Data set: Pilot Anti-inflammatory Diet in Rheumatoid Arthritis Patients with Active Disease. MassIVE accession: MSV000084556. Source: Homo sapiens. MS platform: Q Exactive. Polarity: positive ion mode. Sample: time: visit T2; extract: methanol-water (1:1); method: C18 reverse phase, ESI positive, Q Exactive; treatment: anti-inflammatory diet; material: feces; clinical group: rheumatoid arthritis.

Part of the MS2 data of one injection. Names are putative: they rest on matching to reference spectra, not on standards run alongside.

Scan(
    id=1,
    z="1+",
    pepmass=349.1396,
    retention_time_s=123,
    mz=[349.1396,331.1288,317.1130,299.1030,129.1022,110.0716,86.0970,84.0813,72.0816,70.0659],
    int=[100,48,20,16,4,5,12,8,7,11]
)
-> Ion C17H21N2O6+, likely [M+H]+ of C17H20N2O6; structure open. Confidence 0.85.
Assigned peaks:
70.0659: C4H8N+
72.0816: C4H10N+
84.0813: C5H10N+
86.0970: C5H12N+
129.1022: C6H13N2O+
299.1030: C16H15N2O4+
317.1130: C16H17N2O5+
331.1288: C17H19N2O5+
349.1396: C17H21N2O6+ precursor

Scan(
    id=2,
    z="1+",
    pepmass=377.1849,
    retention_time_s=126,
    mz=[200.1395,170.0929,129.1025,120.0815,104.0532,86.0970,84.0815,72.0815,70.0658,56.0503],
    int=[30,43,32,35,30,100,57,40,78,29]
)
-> Ion C15H29N4O5S+, likely [M+H]+ of C15H28N4O5S; structure open. Confidence 0.91.
Assigned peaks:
56.0503: C3H6N+
70.0658: C4H8N+
72.0815: C4H10N+
84.0815: C5H10N+
86.0970: C5H12N+
104.0532: C4H10NS+
120.0815: C8H10N+
129.1025: C6H13N2O+
170.0929: C7H12N3O2+
200.1395: C9H18N3O2+

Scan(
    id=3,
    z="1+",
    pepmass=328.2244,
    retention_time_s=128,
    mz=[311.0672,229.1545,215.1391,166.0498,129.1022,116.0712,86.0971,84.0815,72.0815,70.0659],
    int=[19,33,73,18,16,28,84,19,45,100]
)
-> Ion C16H30N3O4+, likely [M+H]+ of C16H29N3O4; structure open. Confidence 0.96.
Assigned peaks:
70.0659: C4H8N+
72.0815: C4H10N+
84.0815: C5H10N+
86.0971: C5H12N+
116.0712: C5H10NO2+
129.1022: C6H13N2O+
166.0498: C8H8NO3+
215.1391: C10H19N2O3+
229.1545: C11H21N2O3+

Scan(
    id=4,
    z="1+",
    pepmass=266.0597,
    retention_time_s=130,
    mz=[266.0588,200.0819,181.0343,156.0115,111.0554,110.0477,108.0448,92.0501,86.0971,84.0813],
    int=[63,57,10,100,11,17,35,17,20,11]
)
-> Ion C11H12N3O3S+, likely [M+H]+ of C11H11N3O3S; structure open. Confidence 0.96.
Ranked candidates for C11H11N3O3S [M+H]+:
5-Hydroxysulfapyridine, Nc1ccc(S(=O)(=O)Nc2ccc(O)cn2)cc1: 35%
Nc1ccc(S(=O)(=O)Nc2ncccc2O)cc1 (in silico): 5%
something else: 60%
Assigned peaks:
92.0501: C6H6N+
108.0448: C6H6NO+
110.0477: C5H6N2O+•
111.0554: C5H7N2O+
156.0115: C6H6NO2S+
200.0819: C11H10N3O+
266.0588: C11H12N3O3S+ precursor

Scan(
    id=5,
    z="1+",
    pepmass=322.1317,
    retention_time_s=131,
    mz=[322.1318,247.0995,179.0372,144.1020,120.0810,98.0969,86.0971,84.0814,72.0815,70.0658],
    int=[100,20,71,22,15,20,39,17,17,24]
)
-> Ion C16H21ClN3O2+, likely [M+H]+ of C16H20ClN3O2; structure open. Class: Quinolines and derivatives. Confidence 0.96.
Ranked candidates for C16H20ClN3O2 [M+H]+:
CC(CCCNC(=O)CO)Nc1ccnc2cc(Cl)ccc12: 15%
CC(CCCNCC(=O)O)Nc1ccnc2cc(Cl)ccc12 (in silico): 13%
something else: 72%
Assigned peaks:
70.0658: C4H8N+
72.0815: C4H10N+
84.0814: C5H10N+
86.0971: C5H12N+
98.0969: C6H12N+
120.0810: C8H10N+
144.1020: C7H14NO2+
179.0372: C9H8ClN2+
247.0995: C14H16ClN2+
322.1318: C16H21ClN3O2+ precursor

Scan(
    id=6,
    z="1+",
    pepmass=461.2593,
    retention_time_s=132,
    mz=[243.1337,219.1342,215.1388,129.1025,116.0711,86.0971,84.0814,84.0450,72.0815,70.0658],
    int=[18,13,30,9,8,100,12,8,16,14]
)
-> Ion formula C20H37N4O8+; adduct and structure open. Confidence 1.00.
Assigned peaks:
70.0658: C4H8N+
72.0815: C4H10N+
84.0450: C4H6NO+
84.0814: C5H10N+
86.0971: C5H12N+
116.0711: C5H10NO2+
129.1025: C6H13N2O+
215.1388: C10H19N2O3+
219.1342: C9H19N2O4+
243.1337: C11H19N2O4+

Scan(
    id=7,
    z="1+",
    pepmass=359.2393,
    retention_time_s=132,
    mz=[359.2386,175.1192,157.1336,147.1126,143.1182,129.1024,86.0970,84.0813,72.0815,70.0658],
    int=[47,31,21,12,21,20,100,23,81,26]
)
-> Ion C15H31N6O4+, likely [M+H]+ of C15H30N6O4; structure open. Confidence 0.89.
Assigned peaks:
70.0658: C4H8N+
72.0815: C4H10N+
84.0813: C5H10N+
86.0970: C5H12N+
129.1024: C6H13N2O+
143.1182: C7H15N2O+
147.1126: C6H15N2O2+
157.1336: C8H17N2O+
175.1192: C6H15N4O2+
359.2386: C15H31N6O4+ precursor

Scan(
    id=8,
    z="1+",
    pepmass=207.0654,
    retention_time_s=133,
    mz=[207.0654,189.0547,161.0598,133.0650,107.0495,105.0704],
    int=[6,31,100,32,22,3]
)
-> Ion C11H11O4+, likely [M+H]+ of C11H10O4; structure open. Confidence 0.71.
Assigned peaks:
107.0495: C7H7O+
133.0650: C9H9O+
161.0598: C10H9O2+
189.0547: C11H9O3+
207.0654: C11H11O4+ precursor

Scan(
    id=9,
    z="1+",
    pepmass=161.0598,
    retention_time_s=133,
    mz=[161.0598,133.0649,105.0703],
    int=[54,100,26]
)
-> Ion formula C10H9O2+; adduct and structure open. Confidence 1.00.
Assigned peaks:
105.0703: C8H9+
133.0649: C9H9O+
161.0598: C10H9O2+ precursor

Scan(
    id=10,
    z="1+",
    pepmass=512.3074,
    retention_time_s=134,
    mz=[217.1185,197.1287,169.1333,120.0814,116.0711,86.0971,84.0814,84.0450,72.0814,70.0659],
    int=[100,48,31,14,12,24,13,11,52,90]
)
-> Ion C24H42N5O7+, likely [M+H]+ of C24H41N5O7; structure open. Class: Polypeptides. Confidence 0.97.
Assigned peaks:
70.0659: C4H8N+
72.0814: C4H10N+
84.0450: C4H6NO+
84.0814: C5H10N+
86.0971: C5H12N+
116.0711: C5H10NO2+
120.0814: C8H10N+
169.1333: C9H17N2O+
197.1287: C10H17N2O2+
217.1185: C9H17N2O4+

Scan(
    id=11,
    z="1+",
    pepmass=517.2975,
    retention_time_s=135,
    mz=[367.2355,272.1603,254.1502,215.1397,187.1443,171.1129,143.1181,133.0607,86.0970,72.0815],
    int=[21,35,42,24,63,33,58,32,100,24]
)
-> Ion C22H41N6O8+, likely [M+H]+ of C22H40N6O8; structure open. Confidence 0.92.
Assigned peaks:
72.0815: C4H10N+
86.0970: C5H12N+
133.0607: C4H9N2O3+
143.1181: C7H15N2O+
171.1129: C8H15N2O2+
187.1443: C9H19N2O2+
215.1397: C10H19N2O3+
254.1502: C12H20N3O3+
272.1603: C12H22N3O4+
367.2355: C18H31N4O4+

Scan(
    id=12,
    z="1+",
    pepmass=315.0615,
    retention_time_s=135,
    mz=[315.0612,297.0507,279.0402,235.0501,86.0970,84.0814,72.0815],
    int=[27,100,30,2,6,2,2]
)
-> Ion C15H11N2O6+, likely [M+H]+ of C15H10N2O6; structure open. Confidence 0.95.
Assigned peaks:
297.0507: C15H9N2O5+
315.0612: C15H11N2O6+ precursor

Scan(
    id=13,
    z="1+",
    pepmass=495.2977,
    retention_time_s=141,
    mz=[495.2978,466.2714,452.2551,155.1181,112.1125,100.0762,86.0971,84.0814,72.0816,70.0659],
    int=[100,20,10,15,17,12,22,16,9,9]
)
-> Ion C28H39N4O4+, likely [M+H]+ of C28H38N4O4; structure open. Class: Macrolactams. Confidence 0.93.
Ranked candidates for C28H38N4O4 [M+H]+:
O=C1CC2NCCCNCCCCN(CCCN1)C(=O)CCc1ccc(O)c(c1)Oc1ccc2cc1 (in silico): 17%
O=C1CC2NCCCNCCCCN(CCCN1)C(=O)C(Cc1ccc(O)cc1)c1cc2ccc1O (in silico): 3%
something else: 80%
Assigned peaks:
70.0659: C4H8N+
72.0816: C4H10N+
84.0814: C5H10N+
86.0971: C5H12N+
100.0762: C5H10NO+
112.1125: C7H14N+
155.1181: C8H15N2O+
452.2551: C26H34N3O4+
466.2714: C27H36N3O4+
495.2978: C28H39N4O4+ precursor

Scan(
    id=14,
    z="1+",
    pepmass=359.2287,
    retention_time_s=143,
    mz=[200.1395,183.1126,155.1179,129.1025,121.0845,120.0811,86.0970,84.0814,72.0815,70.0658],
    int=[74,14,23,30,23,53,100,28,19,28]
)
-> Ion C16H31N4O5+, likely [M+H]+ of C16H30N4O5; structure open. Confidence 0.92.
Assigned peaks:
70.0658: C4H8N+
72.0815: C4H10N+
84.0814: C5H10N+
86.0970: C5H12N+
120.0811: C8H10N+
129.1025: C6H13N2O+
155.1179: C8H15N2O+
183.1126: C9H15N2O2+
200.1395: C9H18N3O2+

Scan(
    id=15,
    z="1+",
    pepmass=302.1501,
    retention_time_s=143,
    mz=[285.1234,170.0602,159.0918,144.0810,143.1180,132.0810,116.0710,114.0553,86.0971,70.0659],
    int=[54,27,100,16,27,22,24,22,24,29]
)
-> [M+H]+ of C16H19N3O3. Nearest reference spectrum trp-pro, NC(Cc1c[nH]c2ccccc12)C(=O)N1CCCC1C(=O)O; the fit is partial, so an isomer is as likely. Belongs to Organic acids and derivatives > Carboxylic acids and derivatives.
Assigned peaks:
132.0810: C9H10N+
144.0810: C10H10N+
159.0918: C10H11N2+
170.0602: C11H8NO+
285.1234: C16H17N2O3+

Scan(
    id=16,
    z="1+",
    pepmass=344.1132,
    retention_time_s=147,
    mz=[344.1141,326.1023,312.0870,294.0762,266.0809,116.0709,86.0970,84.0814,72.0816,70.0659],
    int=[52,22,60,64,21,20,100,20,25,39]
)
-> Level 4: C18H17NO6 | [M+H]+.
Assigned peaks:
70.0659: C4H8N+
72.0816: C4H10N+
84.0814: C5H10N+
116.0709: C5H10NO2+
266.0809: C16H12NO3+
294.0762: C17H12NO4+
312.0870: C17H14NO5+
326.1023: C18H16NO5+
344.1141: C18H18NO6+ precursor

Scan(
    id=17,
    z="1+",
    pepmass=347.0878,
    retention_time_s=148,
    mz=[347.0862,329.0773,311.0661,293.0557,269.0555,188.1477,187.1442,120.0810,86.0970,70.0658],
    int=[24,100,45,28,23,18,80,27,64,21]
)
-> Ion C16H15N2O7+, likely [M+H]+ of C16H14N2O7; structure open. Confidence 0.94.
Assigned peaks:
70.0658: C4H8N+
120.0810: C8H10N+
269.0555: C14H9N2O4+
293.0557: C16H9N2O4+
311.0661: C16H11N2O5+
329.0773: C16H13N2O6+
347.0862: C16H15N2O7+ precursor

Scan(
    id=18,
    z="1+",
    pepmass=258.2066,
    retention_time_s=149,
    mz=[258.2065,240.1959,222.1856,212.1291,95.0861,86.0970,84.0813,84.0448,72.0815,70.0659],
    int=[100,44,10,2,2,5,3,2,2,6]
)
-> Ion C14H28NO3+, likely [M+H]+ of C14H27NO3; structure open. Confidence 0.91.
Ranked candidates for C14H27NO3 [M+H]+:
CC1NC(CCCCCCCC(=O)O)CCC1O: 20%
something else: 80%
Assigned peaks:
70.0659: C4H8N+
72.0815: C4H10N+
84.0813: C5H10N+
86.0970: C5H12N+
95.0861: C7H11+
222.1856: C14H24NO+
240.1959: C14H26NO2+
258.2065: C14H28NO3+ precursor

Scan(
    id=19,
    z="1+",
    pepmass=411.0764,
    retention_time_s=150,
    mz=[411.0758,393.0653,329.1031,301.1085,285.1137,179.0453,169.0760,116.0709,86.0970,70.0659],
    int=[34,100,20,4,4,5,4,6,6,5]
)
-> Ion C19H15N4O5S+, likely [M+H]+ of C19H14N4O5S; structure open. Confidence 0.97.
Assigned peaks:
179.0453: C8H7N2O3+
285.1137: C18H13N4+
301.1085: C18H13N4O+
329.1031: C19H13N4O2+
393.0653: C19H13N4O4S+
411.0758: C19H15N4O5S+ precursor

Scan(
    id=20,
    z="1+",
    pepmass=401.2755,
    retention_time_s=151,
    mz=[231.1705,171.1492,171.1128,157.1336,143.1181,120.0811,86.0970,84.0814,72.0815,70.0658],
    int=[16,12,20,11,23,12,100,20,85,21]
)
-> Ion C19H37N4O5+, likely [M+H]+ of C19H36N4O5; structure open. Class: Polypeptides. Confidence 0.95.
Assigned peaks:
70.0658: C4H8N+
72.0815: C4H10N+
84.0814: C5H10N+
86.0970: C5H12N+
120.0811: C8H10N+
143.1181: C7H15N2O+
157.1336: C8H17N2O+
171.1128: C8H15N2O2+
171.1492: C9H19N2O+
231.1705: C11H23N2O3+

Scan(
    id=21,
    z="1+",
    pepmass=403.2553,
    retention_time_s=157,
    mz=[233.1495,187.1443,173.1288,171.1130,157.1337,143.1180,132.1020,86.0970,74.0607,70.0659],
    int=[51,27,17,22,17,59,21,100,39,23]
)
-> Ion C18H35N4O6+, likely [M+H]+ of C18H34N4O6; structure open. Class: Polypeptides. Confidence 0.97.
Assigned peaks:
70.0659: C4H8N+
74.0607: C3H8NO+
86.0970: C5H12N+
132.1020: C6H14NO2+
143.1180: C7H15N2O+
157.1337: C8H17N2O+
171.1130: C8H15N2O2+
173.1288: C8H17N2O2+
187.1443: C9H19N2O2+
233.1495: C10H21N2O4+

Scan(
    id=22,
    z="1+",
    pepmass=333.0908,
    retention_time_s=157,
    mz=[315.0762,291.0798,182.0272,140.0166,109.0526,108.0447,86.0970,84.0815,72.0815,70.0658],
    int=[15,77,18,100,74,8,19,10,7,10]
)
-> Ion C16H17N2O4S+, likely [M+H]+ of C16H16N2O4S; structure open. Class: Thioethers. Confidence 0.97.
Assigned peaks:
70.0658: C4H8N+
72.0815: C4H10N+
84.0815: C5H10N+
108.0447: C6H6NO+
109.0526: C6H7NO+•
140.0166: C6H6NOS+
182.0272: C8H8NO2S+
291.0798: C14H15N2O3S+

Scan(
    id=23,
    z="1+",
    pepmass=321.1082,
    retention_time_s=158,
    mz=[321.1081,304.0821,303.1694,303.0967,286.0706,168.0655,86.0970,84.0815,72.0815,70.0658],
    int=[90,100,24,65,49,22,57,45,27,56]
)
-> Ion formula C15H17N2O6+; adduct and structure open. Confidence 0.98.
Assigned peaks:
70.0658: C4H8N+
72.0815: C4H10N+
84.0815: C5H10N+
86.0970: C5H12N+
168.0655: C8H10NO3+
286.0706: C15H12NO5+
304.0821: C15H14NO6+
321.1081: C15H17N2O6+ precursor

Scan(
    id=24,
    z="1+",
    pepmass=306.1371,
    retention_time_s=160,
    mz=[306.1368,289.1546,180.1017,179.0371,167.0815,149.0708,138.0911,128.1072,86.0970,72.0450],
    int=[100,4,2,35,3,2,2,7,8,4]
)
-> Ion C16H21ClN3O+, likely [M+H]+ of C16H20ClN3O; structure open. Class: Quinolines and derivatives. Confidence 0.99.
Ranked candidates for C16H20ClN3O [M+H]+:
CC(=O)NCCCC(C)Nc1ccnc2cc(Cl)ccc12: 24%
CC(=O)NCCCCCNc1ccnc2cc(Cl)ccc12 (in silico): 3%
something else: 73%
Assigned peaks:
72.0450: C3H6NO+
86.0970: C5H12N+
128.1072: C7H14NO+
138.0911: C8H12NO+
149.0708: C8H9N2O+
179.0371: C9H8ClN2+
306.1368: C16H21ClN3O+ precursor

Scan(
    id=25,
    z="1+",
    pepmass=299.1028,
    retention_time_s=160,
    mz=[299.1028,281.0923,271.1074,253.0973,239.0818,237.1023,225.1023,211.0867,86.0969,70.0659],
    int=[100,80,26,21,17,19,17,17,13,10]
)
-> Ion formula C16H15N2O4+; adduct and structure open. Confidence 1.00.
Assigned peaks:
70.0659: C4H8N+
211.0867: C13H11N2O+
225.1023: C14H13N2O+
237.1023: C15H13N2O+
239.0818: C14H11N2O2+
253.0973: C15H13N2O2+
271.1074: C15H15N2O3+
281.0923: C16H13N2O3+
299.1028: C16H15N2O4+ precursor

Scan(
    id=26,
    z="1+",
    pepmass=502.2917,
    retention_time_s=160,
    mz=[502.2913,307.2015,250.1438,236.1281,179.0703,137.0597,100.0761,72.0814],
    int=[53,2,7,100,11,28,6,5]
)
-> Ion formula C27H40N3O6+; adduct and structure open. Class: Phenols. Confidence 1.00.
Assigned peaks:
72.0814: C4H10N+
100.0761: C5H10NO+
137.0597: C8H9O2+
179.0703: C10H11O3+
236.1281: C13H18NO3+
250.1438: C14H20NO3+
502.2913: C27H40N3O6+ precursor

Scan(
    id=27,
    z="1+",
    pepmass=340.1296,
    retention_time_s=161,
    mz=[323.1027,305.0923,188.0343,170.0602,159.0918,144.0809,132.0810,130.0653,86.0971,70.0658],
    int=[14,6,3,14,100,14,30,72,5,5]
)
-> Ion C18H18N3O4+, likely [M+H]+ of C18H17N3O4; structure open. Class: Carboxylic acids and derivatives. Confidence 0.98.
Ranked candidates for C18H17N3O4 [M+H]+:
NC(Cc1c[nH]c2ccccc12)C(=O)Nc1ccc(O)c(C(=O)O)c1 (in silico): 22%
something else: 78%
Assigned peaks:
70.0658: C4H8N+
130.0653: C9H8N+
132.0810: C9H10N+
144.0809: C10H10N+
159.0918: C10H11N2+
170.0602: C11H8NO+
305.0923: C18H13N2O3+
323.1027: C18H15N2O4+

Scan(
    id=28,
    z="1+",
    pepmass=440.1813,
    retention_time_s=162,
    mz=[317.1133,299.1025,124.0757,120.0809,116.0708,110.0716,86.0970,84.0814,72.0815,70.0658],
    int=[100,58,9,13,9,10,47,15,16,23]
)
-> Ion formula probably C23H26N3O6+. This ion alone may not settle the call. Confidence 0.65.
Assigned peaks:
70.0658: C4H8N+
72.0815: C4H10N+
84.0814: C5H10N+
86.0970: C5H12N+
110.0716: C5H8N3+
116.0708: C5H10NO2+
120.0809: C8H10N+
124.0757: C7H10NO+
299.1025: C16H15N2O4+
317.1133: C16H17N2O5+

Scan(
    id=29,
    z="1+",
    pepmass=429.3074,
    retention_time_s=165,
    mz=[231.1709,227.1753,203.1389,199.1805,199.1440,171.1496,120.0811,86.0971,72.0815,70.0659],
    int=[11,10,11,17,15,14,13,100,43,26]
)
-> Ion C21H41N4O5+, likely [M+H]+ of C21H40N4O5; structure open. Confidence 0.92.
Assigned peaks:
70.0659: C4H8N+
72.0815: C4H10N+
86.0971: C5H12N+
120.0811: C8H10N+
171.1496: C9H19N2O+
199.1440: C10H19N2O2+
199.1805: C11H23N2O+
203.1389: C9H19N2O3+
227.1753: C12H23N2O2+
231.1709: C11H23N2O3+

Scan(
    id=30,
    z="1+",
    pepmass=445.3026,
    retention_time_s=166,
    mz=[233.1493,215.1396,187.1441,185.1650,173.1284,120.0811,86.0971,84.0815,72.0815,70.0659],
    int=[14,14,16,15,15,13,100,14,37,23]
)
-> Ion C21H41N4O6+, likely [M+H]+ of C21H40N4O6; structure open. Confidence 0.95.
Assigned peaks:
70.0659: C4H8N+
72.0815: C4H10N+
84.0815: C5H10N+
86.0971: C5H12N+
120.0811: C8H10N+
173.1284: C8H17N2O2+
185.1650: C10H21N2O+
187.1441: C9H19N2O2+
215.1396: C10H19N2O3+
233.1493: C10H21N2O4+
